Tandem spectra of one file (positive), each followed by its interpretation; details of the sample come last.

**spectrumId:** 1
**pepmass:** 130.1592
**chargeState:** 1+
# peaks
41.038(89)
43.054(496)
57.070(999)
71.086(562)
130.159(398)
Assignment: The ion is C8H20N+. Likely class: Organonitrogen compounds. Retention 3.2 min.
Annotated peaks: 130.159: C8H20N+ precursor; 71.086: C5H11+; 57.070: C4H9+; 43.054: C3H7+; 41.038: C3H5+

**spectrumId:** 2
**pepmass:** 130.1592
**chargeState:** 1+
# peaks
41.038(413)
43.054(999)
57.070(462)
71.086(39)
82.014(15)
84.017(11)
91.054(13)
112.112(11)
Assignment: The ion is C8H20N+. Likely class: Organonitrogen compounds. Retention 3.2 min.
Annotated peaks: 57.070: C4H9+; 43.054: C3H7+; 41.038: C3H5+

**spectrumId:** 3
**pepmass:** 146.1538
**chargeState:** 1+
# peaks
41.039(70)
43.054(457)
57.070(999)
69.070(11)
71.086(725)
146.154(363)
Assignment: The ion is C8H20NO+. Likely class: Organonitrogen compounds. Retention 3.2 min.
Annotated peaks: 146.154: C8H20NO+ precursor; 71.086: C5H11+; 57.070: C4H9+; 43.054: C3H7+; 41.039: C3H5+

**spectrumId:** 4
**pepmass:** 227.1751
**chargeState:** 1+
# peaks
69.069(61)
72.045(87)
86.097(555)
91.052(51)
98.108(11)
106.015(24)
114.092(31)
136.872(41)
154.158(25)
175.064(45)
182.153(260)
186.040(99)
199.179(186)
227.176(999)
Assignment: Likely formula C12H22N2O2 ([M+H]+, ion C12H23N2O2+). Likely class: Carboxylic acids and derivatives. Retention 3.2 min.
Structure candidates for C12H22N2O2 [M+H]+, most likely first: Cyclo(L-leucyl-leucyl), CC(C)CC1NC(=O)C(CC(C)C)NC1=O 0.51; Cyclo-(Leu-Ile), CCC(C)C1N=C(O)C(CC(C)C)N=C1O 0.04; none of these 0.45
Annotated peaks: 227.176: C12H23N2O2+ precursor; 182.153: C11H20NO+; 154.158: C10H20N+; 114.092: C6H12NO+; 86.097: C5H12N+; 72.045: C3H6NO+

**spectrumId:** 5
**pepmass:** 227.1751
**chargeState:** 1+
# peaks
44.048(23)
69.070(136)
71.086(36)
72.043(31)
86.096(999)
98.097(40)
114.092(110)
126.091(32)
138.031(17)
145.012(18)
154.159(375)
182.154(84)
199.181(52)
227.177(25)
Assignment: The ion is C12H23N2O2+. Likely class: Carboxylic acids and derivatives. Retention 3.1 min.
Annotated peaks: 227.177: C12H23N2O2+ precursor; 199.181: C11H23N2O+; 182.154: C11H20NO+; 154.159: C10H20N+; 114.092: C6H12NO+; 98.097: C6H12N+; 86.096: C5H12N+; 69.070: C5H9+

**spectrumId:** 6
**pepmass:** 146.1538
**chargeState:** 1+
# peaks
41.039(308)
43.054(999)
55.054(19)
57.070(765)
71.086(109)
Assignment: The ion is C8H20NO+. Likely class: Organonitrogen compounds. Retention 3.3 min.
Annotated peaks: 71.086: C5H11+; 57.070: C4H9+; 43.054: C3H7+; 41.039: C3H5+

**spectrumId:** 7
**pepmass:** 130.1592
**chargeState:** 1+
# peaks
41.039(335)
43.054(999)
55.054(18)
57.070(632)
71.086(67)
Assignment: The ion is C8H20N+. Likely class: Organonitrogen compounds. Retention 3.2 min.
Annotated peaks: 71.086: C5H11+; 57.070: C4H9+; 43.054: C3H7+; 41.039: C3H5+

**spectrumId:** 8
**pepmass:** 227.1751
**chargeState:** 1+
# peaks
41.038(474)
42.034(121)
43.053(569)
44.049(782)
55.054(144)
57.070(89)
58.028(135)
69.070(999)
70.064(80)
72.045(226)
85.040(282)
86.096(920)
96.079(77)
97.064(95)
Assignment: Likely formula C12H22N2O2 ([M+H]+, ion C12H23N2O2+). Likely class: Carboxylic acids and derivatives. Retention 3.1 min.
Structure candidates for C12H22N2O2 [M+H]+, most likely first: Cyclo(L-leucyl-leucyl), CC(C)CC1NC(=O)C(CC(C)C)NC1=O 0.15; Cyclo-(Leu-Ile), CCC(C)C1N=C(O)C(CC(C)C)N=C1O 0.10; none of these 0.75
Annotated peaks: 97.064: C6H9O+; 86.096: C5H12N+; 85.040: C3H5N2O+; 72.045: C3H6NO+; 70.064: C4H8N+; 69.070: C5H9+; 58.028: C2H4NO+; 57.070: C4H9+; 55.054: C4H7+; 44.049: C2H6N+; 43.053: C3H7+; 42.034: C2H4N+; 41.038: C3H5+

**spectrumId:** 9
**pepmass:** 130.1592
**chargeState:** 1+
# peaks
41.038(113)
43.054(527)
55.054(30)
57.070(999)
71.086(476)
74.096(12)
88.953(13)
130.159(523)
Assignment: The ion is C8H20N+. Likely class: Organonitrogen compounds. Retention 3.2 min.
Annotated peaks: 130.159: C8H20N+ precursor; 71.086: C5H11+; 57.070: C4H9+; 43.054: C3H7+; 41.038: C3H5+

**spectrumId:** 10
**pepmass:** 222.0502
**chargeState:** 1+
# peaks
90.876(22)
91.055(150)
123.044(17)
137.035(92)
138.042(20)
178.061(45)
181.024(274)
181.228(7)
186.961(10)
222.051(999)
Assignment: Tentative composition C9H8N3O4+. Retention 3.3 min.
Annotated peaks: 222.051: C9H8N3O4+ precursor; 181.024: C7H5N2O4+; 178.061: C8H8N3O2+; 137.035: C6H5N2O2+; 123.044: C7H7O2+; 91.055: C7H7+

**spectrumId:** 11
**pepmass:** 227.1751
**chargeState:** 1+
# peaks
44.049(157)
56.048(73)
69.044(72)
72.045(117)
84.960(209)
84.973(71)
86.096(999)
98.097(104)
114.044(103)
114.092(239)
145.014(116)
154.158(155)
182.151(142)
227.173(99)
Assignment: Likely formula C12H22N2O2 ([M+H]+, ion C12H23N2O2+). Likely class: Carboxylic acids and derivatives. Retention 3.2 min.
Structure candidates for C12H22N2O2 [M+H]+, most likely first: Cyclo(L-leucyl-leucyl), CC(C)CC1NC(=O)C(CC(C)C)NC1=O 0.51; Cyclo-(Leu-Ile), CCC(C)C1N=C(O)C(CC(C)C)N=C1O 0.04; none of these 0.45
Annotated peaks: 227.173: C12H23N2O2+ precursor; 154.158: C10H20N+; 114.092: C6H12NO+; 98.097: C6H12N+; 86.096: C5H12N+; 72.045: C3H6NO+; 69.044: C3H5N2+; 44.049: C2H6N+

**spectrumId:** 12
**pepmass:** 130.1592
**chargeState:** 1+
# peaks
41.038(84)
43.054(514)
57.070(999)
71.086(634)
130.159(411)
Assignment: The ion is C8H20N+. Likely class: Organonitrogen compounds. Retention 3.2 min.
Annotated peaks: 130.159: C8H20N+ precursor; 71.086: C5H11+; 57.070: C4H9+; 43.054: C3H7+; 41.038: C3H5+

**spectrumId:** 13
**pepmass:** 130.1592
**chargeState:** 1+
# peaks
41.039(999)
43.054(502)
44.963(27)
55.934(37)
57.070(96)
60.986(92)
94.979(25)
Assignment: The ion is C8H20N+. Likely class: Organonitrogen compounds. Retention 3.2 min.
Annotated peaks: 57.070: C4H9+; 43.054: C3H7+; 41.039: C3H5+

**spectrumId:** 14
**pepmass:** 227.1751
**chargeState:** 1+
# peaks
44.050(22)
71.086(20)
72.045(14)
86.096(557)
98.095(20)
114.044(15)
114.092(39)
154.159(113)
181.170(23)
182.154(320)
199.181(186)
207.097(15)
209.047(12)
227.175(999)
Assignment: The ion is C12H23N2O2+. Likely class: Carboxylic acids and derivatives. Retention 3.2 min.
Annotated peaks: 227.175: C12H23N2O2+ precursor; 199.181: C11H23N2O+; 182.154: C11H20NO+; 181.170: C11H21N2+; 154.159: C10H20N+; 114.092: C6H12NO+; 86.096: C5H12N+; 44.050: C2H6N+

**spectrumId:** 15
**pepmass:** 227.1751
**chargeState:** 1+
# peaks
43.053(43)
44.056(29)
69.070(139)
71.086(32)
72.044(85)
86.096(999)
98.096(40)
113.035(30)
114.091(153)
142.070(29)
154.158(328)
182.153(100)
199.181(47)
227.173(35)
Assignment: The ion is C12H23N2O2+. Likely class: Carboxylic acids and derivatives. Retention 3.2 min.
Annotated peaks: 227.173: C12H23N2O2+ precursor; 199.181: C11H23N2O+; 182.153: C11H20NO+; 154.158: C10H20N+; 114.091: C6H12NO+; 86.096: C5H12N+; 72.044: C3H6NO+; 69.070: C5H9+; 43.053: C3H7+

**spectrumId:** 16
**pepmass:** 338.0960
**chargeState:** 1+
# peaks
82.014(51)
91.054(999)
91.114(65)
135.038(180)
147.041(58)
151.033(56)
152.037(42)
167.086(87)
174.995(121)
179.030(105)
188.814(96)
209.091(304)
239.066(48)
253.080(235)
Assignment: Unassigned. Retention 3.2 min.

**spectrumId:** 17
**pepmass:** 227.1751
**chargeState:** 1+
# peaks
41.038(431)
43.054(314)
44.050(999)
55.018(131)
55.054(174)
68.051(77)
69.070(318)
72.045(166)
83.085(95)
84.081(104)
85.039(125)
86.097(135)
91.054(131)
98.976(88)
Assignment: Likely formula C12H22N2O2 ([M+H]+, ion C12H23N2O2+). Likely class: Carboxylic acids and derivatives. Retention 3.2 min.
Structure candidates for C12H22N2O2 [M+H]+, most likely first: Cyclo(L-leucyl-leucyl), CC(C)CC1NC(=O)C(CC(C)C)NC1=O 0.15; Cyclo-(Leu-Ile), CCC(C)C1N=C(O)C(CC(C)C)N=C1O 0.10; none of these 0.75
Annotated peaks: 91.054: C7H7+; 86.097: C5H12N+; 85.039: C3H5N2O+; 84.081: C5H10N+; 83.085: C6H11+; 72.045: C3H6NO+; 69.070: C5H9+; 55.054: C4H7+; 55.018: C3H3O+; 44.050: C2H6N+; 43.054: C3H7+; 41.038: C3H5+

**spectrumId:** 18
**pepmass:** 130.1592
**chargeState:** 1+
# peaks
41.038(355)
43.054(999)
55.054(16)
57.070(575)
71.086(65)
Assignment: The ion is C8H20N+. Likely class: Organonitrogen compounds. Retention 3.1 min.
Annotated peaks: 71.086: C5H11+; 57.070: C4H9+; 43.054: C3H7+; 41.038: C3H5+

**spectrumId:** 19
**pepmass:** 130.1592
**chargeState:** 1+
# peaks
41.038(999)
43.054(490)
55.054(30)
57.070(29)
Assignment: The ion is C8H20N+. Likely class: Organonitrogen compounds. Retention 3.2 min.
Annotated peaks: 43.054: C3H7+; 41.038: C3H5+

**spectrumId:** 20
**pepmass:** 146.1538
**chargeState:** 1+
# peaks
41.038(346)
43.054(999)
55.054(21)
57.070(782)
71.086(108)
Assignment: The ion is C8H20NO+. Likely class: Organonitrogen compounds. Retention 3.2 min.
Annotated peaks: 71.086: C5H11+; 57.070: C4H9+; 43.054: C3H7+; 41.038: C3H5+

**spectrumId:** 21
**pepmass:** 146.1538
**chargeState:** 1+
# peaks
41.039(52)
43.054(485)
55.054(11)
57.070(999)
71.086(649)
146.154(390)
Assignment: The ion is C8H20NO+. Likely class: Organonitrogen compounds. Retention 3.3 min.
Annotated peaks: 146.154: C8H20NO+ precursor; 71.086: C5H11+; 57.070: C4H9+; 43.054: C3H7+; 41.039: C3H5+

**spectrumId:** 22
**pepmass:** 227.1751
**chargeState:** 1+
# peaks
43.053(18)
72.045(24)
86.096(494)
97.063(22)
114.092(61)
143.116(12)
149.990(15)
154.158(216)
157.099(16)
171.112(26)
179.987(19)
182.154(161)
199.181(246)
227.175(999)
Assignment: The ion is C12H23N2O2+. Likely class: Carboxylic acids and derivatives. Retention 3.2 min.
Annotated peaks: 227.175: C12H23N2O2+ precursor; 199.181: C11H23N2O+; 182.154: C11H20NO+; 171.112: C8H15N2O2+; 154.158: C10H20N+; 114.092: C6H12NO+; 86.096: C5H12N+; 72.045: C3H6NO+

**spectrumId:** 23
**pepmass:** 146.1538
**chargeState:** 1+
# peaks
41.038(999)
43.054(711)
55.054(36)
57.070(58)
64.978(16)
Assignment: The ion is C8H20NO+. Retention 3.3 min.
Annotated peaks: 57.070: C4H9+; 43.054: C3H7+; 41.038: C3H5+

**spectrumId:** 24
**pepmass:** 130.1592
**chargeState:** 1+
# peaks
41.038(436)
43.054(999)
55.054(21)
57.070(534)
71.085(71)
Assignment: The ion is C8H20N+. Likely class: Organonitrogen compounds. Retention 3.2 min.
Annotated peaks: 71.085: C5H11+; 57.070: C4H9+; 43.054: C3H7+; 41.038: C3H5+

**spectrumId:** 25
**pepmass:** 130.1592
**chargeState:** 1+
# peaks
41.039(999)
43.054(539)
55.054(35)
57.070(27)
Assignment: The ion is C8H20N+. Likely class: Organonitrogen compounds. Retention 3.1 min.
Annotated peaks: 43.054: C3H7+; 41.039: C3H5+

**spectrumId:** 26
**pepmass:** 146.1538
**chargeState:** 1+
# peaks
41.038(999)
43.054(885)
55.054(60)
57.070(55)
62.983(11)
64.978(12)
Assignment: The ion is C8H20NO+. Retention 3.3 min.
Annotated peaks: 57.070: C4H9+; 55.054: C4H7+; 43.054: C3H7+; 41.038: C3H5+

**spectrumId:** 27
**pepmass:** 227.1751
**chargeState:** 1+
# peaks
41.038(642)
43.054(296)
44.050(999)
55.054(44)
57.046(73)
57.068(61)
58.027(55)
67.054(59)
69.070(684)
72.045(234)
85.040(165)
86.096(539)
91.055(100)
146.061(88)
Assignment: Likely formula C12H22N2O2 ([M+H]+, ion C12H23N2O2+). Likely class: Carboxylic acids and derivatives. Retention 3.2 min.
Structure candidates for C12H22N2O2 [M+H]+, most likely first: Cyclo(L-leucyl-leucyl), CC(C)CC1NC(=O)C(CC(C)C)NC1=O 0.15; Cyclo-(Leu-Ile), CCC(C)C1N=C(O)C(CC(C)C)N=C1O 0.10; none of these 0.75
Annotated peaks: 91.055: C7H7+; 86.096: C5H12N+; 85.040: C3H5N2O+; 72.045: C3H6NO+; 69.070: C5H9+; 67.054: C5H7+; 55.054: C4H7+; 44.050: C2H6N+; 43.054: C3H7+; 41.038: C3H5+

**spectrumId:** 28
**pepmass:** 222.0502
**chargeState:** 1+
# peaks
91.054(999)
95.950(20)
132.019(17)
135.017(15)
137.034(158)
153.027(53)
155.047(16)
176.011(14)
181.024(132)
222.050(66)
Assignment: Tentative composition C9H8N3O4+. Retention 3.2 min.
Annotated peaks: 222.050: C9H8N3O4+ precursor; 181.024: C7H5N2O4+; 137.034: C6H5N2O2+; 91.054: C7H7+

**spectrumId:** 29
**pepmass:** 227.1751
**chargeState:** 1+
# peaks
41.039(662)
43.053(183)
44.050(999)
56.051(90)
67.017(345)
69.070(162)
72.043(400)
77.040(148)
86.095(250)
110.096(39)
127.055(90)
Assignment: Likely formula C12H22N2O2 ([M+H]+, ion C12H23N2O2+). Likely class: Carboxylic acids and derivatives. Retention 3.2 min.
Structure candidates for C12H22N2O2 [M+H]+, most likely first: Cyclo(L-leucyl-leucyl), CC(C)CC1NC(=O)C(CC(C)C)NC1=O 0.15; Cyclo-(Leu-Ile), CCC(C)C1N=C(O)C(CC(C)C)N=C1O 0.10; none of these 0.75
Annotated peaks: 72.043: C3H6NO+; 69.070: C5H9+; 67.017: C4H3O+; 44.050: C2H6N+; 43.053: C3H7+; 41.039: C3H5+

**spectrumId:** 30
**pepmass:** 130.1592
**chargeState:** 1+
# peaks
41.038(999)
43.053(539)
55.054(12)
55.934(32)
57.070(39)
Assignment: The ion is C8H20N+. Likely class: Organonitrogen compounds. Retention 3.2 min.
Annotated peaks: 43.053: C3H7+; 41.038: C3H5+

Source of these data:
Source: Phaeobacter piscinae
Instrument: 6540 Q-TOF LC/MS
Run details: time: 72 h; genotype: tdaB deletion mutant; genome: PRJNA266107; strain: S26
Title: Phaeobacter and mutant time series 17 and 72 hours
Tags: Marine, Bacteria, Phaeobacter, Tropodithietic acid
